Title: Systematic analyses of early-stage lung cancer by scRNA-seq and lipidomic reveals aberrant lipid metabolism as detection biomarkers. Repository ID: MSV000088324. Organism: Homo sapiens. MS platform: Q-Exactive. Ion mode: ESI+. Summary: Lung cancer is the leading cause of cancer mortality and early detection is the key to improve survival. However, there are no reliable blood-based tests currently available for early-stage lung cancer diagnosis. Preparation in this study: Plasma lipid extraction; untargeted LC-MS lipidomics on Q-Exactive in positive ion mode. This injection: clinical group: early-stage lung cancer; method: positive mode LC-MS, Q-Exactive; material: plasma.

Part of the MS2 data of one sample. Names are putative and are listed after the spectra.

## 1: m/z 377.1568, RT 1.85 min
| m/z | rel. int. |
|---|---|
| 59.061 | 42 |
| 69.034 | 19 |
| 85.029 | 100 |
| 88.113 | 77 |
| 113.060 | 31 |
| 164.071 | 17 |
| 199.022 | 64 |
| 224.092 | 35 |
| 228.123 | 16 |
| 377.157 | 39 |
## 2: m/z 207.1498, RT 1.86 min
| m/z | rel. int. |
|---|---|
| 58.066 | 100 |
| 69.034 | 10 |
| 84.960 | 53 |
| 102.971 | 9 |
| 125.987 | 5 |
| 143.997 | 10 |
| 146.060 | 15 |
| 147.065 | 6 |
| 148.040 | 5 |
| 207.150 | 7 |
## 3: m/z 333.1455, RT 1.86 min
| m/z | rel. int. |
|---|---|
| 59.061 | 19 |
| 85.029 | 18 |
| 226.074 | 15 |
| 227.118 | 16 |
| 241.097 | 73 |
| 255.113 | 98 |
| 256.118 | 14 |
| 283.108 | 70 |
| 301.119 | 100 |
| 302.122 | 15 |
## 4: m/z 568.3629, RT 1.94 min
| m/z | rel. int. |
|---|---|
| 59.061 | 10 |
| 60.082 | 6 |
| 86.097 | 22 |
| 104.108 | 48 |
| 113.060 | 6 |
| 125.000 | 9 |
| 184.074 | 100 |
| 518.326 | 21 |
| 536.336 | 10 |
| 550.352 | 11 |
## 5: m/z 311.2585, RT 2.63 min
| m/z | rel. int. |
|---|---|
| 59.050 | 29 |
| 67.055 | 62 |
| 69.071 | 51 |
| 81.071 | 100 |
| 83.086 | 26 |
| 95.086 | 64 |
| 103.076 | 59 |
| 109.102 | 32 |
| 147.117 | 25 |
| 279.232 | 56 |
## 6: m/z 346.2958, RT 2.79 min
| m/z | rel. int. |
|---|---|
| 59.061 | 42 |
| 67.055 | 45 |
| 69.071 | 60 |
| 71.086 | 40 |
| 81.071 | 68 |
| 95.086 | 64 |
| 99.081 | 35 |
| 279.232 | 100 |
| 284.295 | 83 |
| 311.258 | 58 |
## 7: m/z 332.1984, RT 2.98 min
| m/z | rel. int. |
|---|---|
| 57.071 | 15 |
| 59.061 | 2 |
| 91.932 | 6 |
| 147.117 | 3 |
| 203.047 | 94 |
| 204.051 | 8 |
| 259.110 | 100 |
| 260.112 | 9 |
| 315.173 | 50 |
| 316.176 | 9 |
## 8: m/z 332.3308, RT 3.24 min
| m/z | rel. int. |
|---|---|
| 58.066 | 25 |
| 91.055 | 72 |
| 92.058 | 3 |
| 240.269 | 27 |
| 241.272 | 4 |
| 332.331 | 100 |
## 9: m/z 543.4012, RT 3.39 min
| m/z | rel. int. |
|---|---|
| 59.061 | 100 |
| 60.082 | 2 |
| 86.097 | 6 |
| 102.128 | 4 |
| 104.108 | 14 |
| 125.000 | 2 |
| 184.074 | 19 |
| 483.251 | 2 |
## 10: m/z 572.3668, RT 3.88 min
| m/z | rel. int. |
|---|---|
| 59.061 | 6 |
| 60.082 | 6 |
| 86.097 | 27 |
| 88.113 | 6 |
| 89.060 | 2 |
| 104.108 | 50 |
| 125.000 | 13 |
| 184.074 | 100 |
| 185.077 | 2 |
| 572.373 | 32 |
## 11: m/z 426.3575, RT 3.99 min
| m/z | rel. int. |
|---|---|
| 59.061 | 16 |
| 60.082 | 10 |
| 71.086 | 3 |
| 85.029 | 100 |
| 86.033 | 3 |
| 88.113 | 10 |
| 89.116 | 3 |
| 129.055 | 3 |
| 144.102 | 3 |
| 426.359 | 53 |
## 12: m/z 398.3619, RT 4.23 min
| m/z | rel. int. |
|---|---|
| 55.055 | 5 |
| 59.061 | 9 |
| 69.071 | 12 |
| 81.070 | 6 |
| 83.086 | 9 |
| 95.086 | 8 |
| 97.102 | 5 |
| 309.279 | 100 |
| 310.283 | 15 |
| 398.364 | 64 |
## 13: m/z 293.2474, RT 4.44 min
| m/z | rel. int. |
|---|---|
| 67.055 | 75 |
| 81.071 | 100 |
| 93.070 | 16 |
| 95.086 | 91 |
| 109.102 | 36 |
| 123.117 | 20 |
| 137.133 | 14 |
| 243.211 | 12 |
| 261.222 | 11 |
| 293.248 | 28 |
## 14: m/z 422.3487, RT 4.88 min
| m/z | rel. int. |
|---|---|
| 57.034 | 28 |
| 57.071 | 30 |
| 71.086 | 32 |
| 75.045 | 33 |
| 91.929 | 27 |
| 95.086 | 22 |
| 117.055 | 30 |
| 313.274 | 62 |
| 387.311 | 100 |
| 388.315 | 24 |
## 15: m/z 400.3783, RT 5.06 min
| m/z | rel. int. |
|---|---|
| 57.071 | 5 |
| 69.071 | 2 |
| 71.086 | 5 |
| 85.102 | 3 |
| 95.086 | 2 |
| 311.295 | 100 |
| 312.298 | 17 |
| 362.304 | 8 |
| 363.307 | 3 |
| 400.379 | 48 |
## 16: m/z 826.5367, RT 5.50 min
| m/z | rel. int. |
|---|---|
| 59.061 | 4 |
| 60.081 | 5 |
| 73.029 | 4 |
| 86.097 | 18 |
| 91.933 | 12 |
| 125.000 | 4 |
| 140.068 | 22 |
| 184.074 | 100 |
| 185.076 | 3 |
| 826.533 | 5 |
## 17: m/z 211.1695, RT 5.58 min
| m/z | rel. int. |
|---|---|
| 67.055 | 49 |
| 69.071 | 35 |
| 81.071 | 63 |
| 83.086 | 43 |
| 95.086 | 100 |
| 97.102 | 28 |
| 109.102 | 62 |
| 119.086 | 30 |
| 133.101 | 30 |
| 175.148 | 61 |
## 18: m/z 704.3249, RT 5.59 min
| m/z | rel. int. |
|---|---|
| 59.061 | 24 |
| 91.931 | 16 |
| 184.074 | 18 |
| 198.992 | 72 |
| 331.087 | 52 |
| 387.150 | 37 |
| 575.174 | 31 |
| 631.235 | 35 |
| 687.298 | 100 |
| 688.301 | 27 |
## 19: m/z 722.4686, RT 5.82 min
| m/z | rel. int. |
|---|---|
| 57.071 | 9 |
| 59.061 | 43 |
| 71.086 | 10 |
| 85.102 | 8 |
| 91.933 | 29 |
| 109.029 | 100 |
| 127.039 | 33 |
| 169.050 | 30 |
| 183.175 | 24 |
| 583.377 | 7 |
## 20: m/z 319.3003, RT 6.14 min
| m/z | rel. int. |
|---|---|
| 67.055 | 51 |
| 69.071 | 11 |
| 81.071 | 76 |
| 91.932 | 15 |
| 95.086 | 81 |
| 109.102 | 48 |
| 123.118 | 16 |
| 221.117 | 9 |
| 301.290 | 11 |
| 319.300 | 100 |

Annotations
1 (377.1568): C18H26NaO7+; most likely C18H26O7 as [M+Na]+. No structure assigned. Another ion of the same compound would help confirm this.
Assigned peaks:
377.157 C18H26NaO7+ precursor
199.022 C6H8NaO6+ (C12H18O lost)
113.060 C6H9O2+
85.029 C4H5O2+
69.034 C4H5O+
2 (207.1498): C12H19N2O+; most likely C12H18N2O as [M+H]+. No structure assigned.
Structure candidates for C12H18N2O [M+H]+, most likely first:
24% Norlidocaine, CCNCC(=O)Nc1c(C)cccc1C
4% 2-amino-2',6'-butyroxylidide, CCC(N)C(=O)Nc1c(C)cccc1C
4% 2-(dimethylamino)-N-(2,6-dimethylphenyl)acetamide, Cc1cccc(C)c1NC(=O)CN(C)C
68% other
Assigned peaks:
207.150 C12H19N2O+ precursor
69.034 C4H5O+ (C8H14N2 lost)
58.066 C3H8N+ (C9H11NO lost)
3 (333.1455): C17H21N2O5+; most likely C17H20N2O5 as [M+H]+. No structure assigned.
Assigned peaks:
301.119 C16H17N2O4+ (CH4O lost)
283.108 C16H15N2O3+ (CH6O2 lost)
255.113 C15H15N2O2+ (C2H6O3 lost)
241.097 C14H13N2O2+ (C3H8O3 lost)
227.118 C14H15N2O+ (C3H6O4 lost)
85.029 C4H5O2+
59.061 C2H7N2+
4 (568.3629): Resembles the [M]+ spectrum of LPC 18:1 (m/z 522.3554); the precursor differs by +CH2O2. That gives C27H55NO9P+. The formula is firmer than the structure.
Assigned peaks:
550.352 C27H53NO8P+ (H2O lost)
125.000 C2H6O4P+
113.060 C6H9O2+
104.108 C5H14NO+
86.097 C5H12N+
60.082 C3H10N+
5 (311.2585): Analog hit: FA 18:2 | [M+H]+ | delta +30.0106 | +CH2O. Formula C19H34O3, [M+H]+. The formula is firmer than the structure.
Assigned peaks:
147.117 C11H15+ (C8H20O3 lost)
109.102 C8H13+
103.076 C5H11O2+
95.086 C7H11+
83.086 C6H11+
81.071 C6H9+
69.071 C5H9+
67.055 C5H7+
59.050 C3H7O+
6 (346.2958): Ion formula C19H40NO4+; adduct and structure open. Likely class: Fatty Acyls.
Assigned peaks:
311.258 C19H35O3+ (H2O + NH3 lost)
284.295 C18H38NO+ (CH2O3 lost)
279.232 C18H31O2+ (CH9NO2 lost)
99.081 C6H11O+
95.086 C7H11+
81.071 C6H9+
71.086 C5H11+
69.071 C5H9+
67.055 C5H7+
7 (332.1984): C16H31NO4P+; most likely C16H27O4P as [M+NH4]+. No structure assigned.
Structure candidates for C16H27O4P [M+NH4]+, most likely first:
6% COP(=O)(OC)Oc1ccc(C(C)(C)C)cc1C(C)(C)C (in silico)
5% COP(=O)(OC)Oc1cc(C(C)(C)C)cc(C(C)(C)C)c1 (in silico)
3% COP(=O)(OC)c1cc(C(C)(C)C)c(O)c(C(C)(C)C)c1 (in silico)
86% other
Assigned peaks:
315.173 C16H28O4P+ (NH3 lost)
259.110 C12H20O4P+ (C4H11N lost)
203.047 C8H12O4P+ (C8H19N lost)
57.071 C4H9+
8 (332.3308): [M]+ of C23H42N: Benzyl-dimethyl-tetradecylammonium, CCCCCCCCCCCCCC[N+](C)(C)Cc1ccccc1, or an isomer much like it. Likely class: Benzene and substituted derivatives.
Structure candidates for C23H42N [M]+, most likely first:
97% Benzyl-dimethyl-tetradecylammonium, CCCCCCCCCCCCCC[N+](C)(C)Cc1ccccc1
3% other
Assigned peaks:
332.331 C23H42N+ precursor
240.269 C16H34N+ (C7H8 lost)
91.055 C7H7+
58.066 C3H8N+
9 (543.4012): Ion formula C29H55N2O7+; adduct and structure open. Another ion of the same compound would help confirm this.
Assigned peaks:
104.108 C5H14NO+
102.128 C6H16N+
86.097 C5H12N+
59.061 C2H7N2+
10 (572.3668): [M+H]+ of LPC 22:4, C30H54NO7P.
Assigned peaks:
572.373 C30H55NO7P+ precursor
125.000 C2H6O4P+
104.108 C5H14NO+
88.113 C5H14N+
86.097 C5H12N+
60.082 C3H10N+
11 (426.3575): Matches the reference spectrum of CAR 18:1: C25H47NO4, ion [M+H]+.
Assigned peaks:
426.359 C25H48NO4+ precursor
144.102 C7H14NO2+
85.029 C4H5O2+
71.086 C5H11+
60.082 C3H10N+
12 (398.3619): Ion formula C24H48NO3+; adduct and structure open. Likely class: Fatty Acyls.
Structure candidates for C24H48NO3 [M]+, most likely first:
46% CCCCCCCCC=CCCCCCCCC(=O)OCC[N+](C)(C)CCO
54% other
Assigned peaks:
398.364 C24H48NO3+ precursor
309.279 C20H37O2+ (C4H11NO lost)
97.102 C7H13+
95.086 C7H11+
83.086 C6H11+
81.070 C6H9+
69.071 C5H9+
55.055 C4H7+
13 (293.2474): Ion formula C19H33O2+; adduct and structure open. Likely class: Fatty Acyls.
Assigned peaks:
293.248 C19H33O2+ precursor
261.222 C18H29O+ (CH4O lost)
243.211 C18H27+ (CH6O2 lost)
137.133 C10H17+ (C9H16O2 lost)
123.117 C9H15+ (C10H18O2 lost)
109.102 C8H13+ (C11H20O2 lost)
95.086 C7H11+ (C12H22O2 lost)
93.070 C7H9+
81.071 C6H9+
67.055 C5H7+
14 (422.3487): C22H48NO6+; most likely C22H44O6 as [M+NH4]+. No structure assigned.
Structure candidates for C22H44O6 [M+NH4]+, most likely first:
30% [3-(2,3-dihydroxypropoxy)-2-hydroxypropyl] hexadecanoate, CCCCCCCCCCCCCCCC(=O)OCC(O)COCC(O)CO
4% CCCCCCCCCCCCCCCC(=O)OC(CO)COCC(O)CO (in silico)
3% CC(C)CCCCCCCCCCCCC(=O)OCC(O)COCC(O)CO
3% [2-(2,3-dihydroxypropoxy)-3-hydroxypropyl] hexadecanoate, CCCCCCCCCCCCCCCC(=O)OCC(CO)OCC(O)CO
60% other
Assigned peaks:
387.311 C22H43O5+ (H2O + NH3 lost)
313.274 C19H37O3+ (C3H11NO3 lost)
117.055 C5H9O3+
95.086 C7H11+
75.045 C3H7O2+
71.086 C5H11+
57.071 C4H9+
57.034 C3H5O+
15 (400.3783): Ion formula C24H50NO3+; adduct and structure open.
Structure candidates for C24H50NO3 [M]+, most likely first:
42% 2-hydroxyethyl-dimethyl-(2-octadecanoyloxyethyl)azanium, CCCCCCCCCCCCCCCCCC(=O)OCC[N+](C)(C)CCO
58% other
Assigned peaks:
400.379 C24H50NO3+ precursor
311.295 C20H39O2+ (C4H11NO lost)
71.086 C5H11+
57.071 C4H9+
16 (826.5367): phosphatidylcholine; PC 40:10; C48H76NO8P; [M+H]+.
Assigned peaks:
826.533 C48H77NO8P+ precursor
86.097 C5H12N+
73.029 C3H5O2+
60.081 C3H10N+
17 (211.1695): Ion formula C13H23O2+; adduct and structure open.
Assigned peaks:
175.148 C13H19+ (2 H2O lost)
133.101 C10H13+ (C3H10O2 lost)
109.102 C8H13+ (C5H10O2 lost)
97.102 C7H13+ (C6H10O2 lost)
95.086 C7H11+ (C6H12O2 lost)
83.086 C6H11+ (C7H12O2 lost)
81.071 C6H9+ (C7H14O2 lost)
69.071 C5H9+ (C8H14O2 lost)
67.055 C5H7+ (C8H16O2 lost)
18 (704.3249): Precursor ion composition C38H44F2N5O6+; no structure assigned.
Assigned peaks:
687.298 C38H41F2N4O6+ (NH3 lost)
631.235 C34H33F2N4O6+ (C4H11N lost)
575.174 C30H25F2N4O6+ (C8H19N lost)
59.061 C2H7N2+
19 (722.4686): C36H68NO13+; most likely C36H64O13 as [M+NH4]+. No structure assigned. Likely class: Saccharolipids.
Structure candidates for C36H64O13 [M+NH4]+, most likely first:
30% CCCCCCCCCCCC(=O)OC1C(OCC(O)C(O)CO)OC(COC(C)=O)C(OC(C)=O)C1OC(=O)CCCCCCCCC
7% CCCCCCCCCCCC(=O)OC1C(OC(C)=O)C(COC(C)=O)OC(OCC(O)C(O)CO)C1OC(=O)CCCCCCCCC (in silico)
3% CCCCCCCCCCC(=O)OC1C(OCC(O)C(O)CO)OC(COC(C)=O)C(OC(C)=O)C1OC(=O)CCCCCCCCCC
60% other
Assigned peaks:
183.175 C12H23O+
169.050 C8H9O4+
127.039 C6H7O3+
109.029 C6H5O2+
85.102 C6H13+
71.086 C5H11+
57.071 C4H9+
20 (319.3003): Ion formula C22H39O+; adduct and structure open.
Assigned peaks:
319.300 C22H39O+ precursor
301.290 C22H37+ (H2O lost)
123.118 C9H15+ (C13H24O lost)
109.102 C8H13+
95.086 C7H11+
81.071 C6H9+
69.071 C5H9+
67.055 C5H7+
